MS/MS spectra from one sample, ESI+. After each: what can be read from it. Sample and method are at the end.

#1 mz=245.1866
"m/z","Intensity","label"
"84.0790","52",""
"86.0973","999","C5H12N+"
"94.0655","70","C6H8N+"
"112.1134","161","C7H14N+"
"125.0407","39",""
"129.1061","171",""
"132.1016","66","C6H14NO2+"
"147.1116","74",""
"155.0731","51",""
"163.1103","64",""
"174.0864","89",""
"179.0604","70",""
"180.0218","49",""
"182.1524","21",""
"184.0653","58",""
"184.1002","45",""
"197.1268","82",""
"199.0835","31",""
"199.1708","89",""
"202.0218","68",""
"204.0070","27",""
"206.7919","41",""
"206.8344","27",""
"207.9755","37",""
"208.0019","23",""
"226.0806","52",""
"227.0546","56",""
"245.1852","270","precursor"
-> C12H25N2O3+; most likely C12H24N2O3 as [M+H]+. No structure assigned. (p = 0.93). Retention 0.6 min.
Structure candidates for C12H24N2O3 [M+H]+, most likely first: 0.22 Leucylleucine, CC(C)CC(N)C(=O)NC(CC(C)C)C(=O)O | 0.08 H-Leu-Ile-OH, CCC(C)C(NC(=O)C(N)CC(C)C)C(=O)O | 0.03 H-Ile-Leu-OH, CCC(C)C(N)C(=O)NC(CC(C)C)C(=O)O | 0.67 other

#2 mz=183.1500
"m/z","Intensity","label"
"85.0655","35",""
"97.9701","162",""
"113.9638","124",""
"141.9586","108",""
"156.1392","999","C9H18NO+ loss of HCN"
"157.1437","42",""
"159.9691","153",""
"183.1496","444","precursor"
-> C10H19N2O+; most likely C10H18N2O as [M+H]+. No structure assigned. (p = 0.91). Retention 1.3 min.

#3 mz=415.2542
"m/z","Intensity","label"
"79.0552","27",""
"87.0450","29",""
"87.0853","35",""
"89.0602","999","C4H9O2+"
"107.0678","34",""
"117.0911","26",""
"131.0826","34",""
"133.0868","914","C6H13O3+"
"134.1011","38",""
"135.0799","42","C9H11O+"
"142.9911","30",""
"158.1202","26",""
"160.0495","31",""
"166.0671","29",""
"177.1134","344","C8H17O4+"
"195.1315","30",""
"205.0313","30",""
"221.1361","87",""
"222.1532","28",""
"239.1503","60","C10H23O6+"
"249.1168","43",""
"254.1010","40",""
"265.1621","51",""
"268.1139","29",""
"283.1729","35",""
"312.9453","28",""
"350.1815","30",""
"351.1654","29",""
"352.1473","32",""
"354.8871","29",""
"357.2366","34",""
"362.1518","27",""
"371.2447","30",""
"413.1763","26",""
"413.2526","40",""
"415.2549","169",""
-> C18H39O10+; most likely C18H38O10 as [M+H]+. No structure assigned. (p = 0.94). Retention 0.6 min.
Structure candidates for C18H38O10 [M+H]+, most likely first: 0.30 Nonaethylene glycol, OCCOCCOCCOCCOCCOCCOCCOCCOCCO | 0.70 other

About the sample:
Organism: Homo sapiens
Mass spectrometer: maXis
Study design: Fecal samples from American Gut participants were profiled by untargeted LC-MS/MS to demonstrate feature-based molecular networking. Participants are grouped by how many types of plants they eat per week, and other lifestyle factors are recorded.
Preparation in this study: Fecal extracts analysed by untargeted LC-MS/MS on a Bruker maXis qTOF mass spectrometer.
Plant types per week: fewer than 5
Material: feces
Method: maXis qTOF LC-MS/MS
Dataset: Feature-Based Molecular Networking Workshop - American Gut subset with metadata for plant consumption
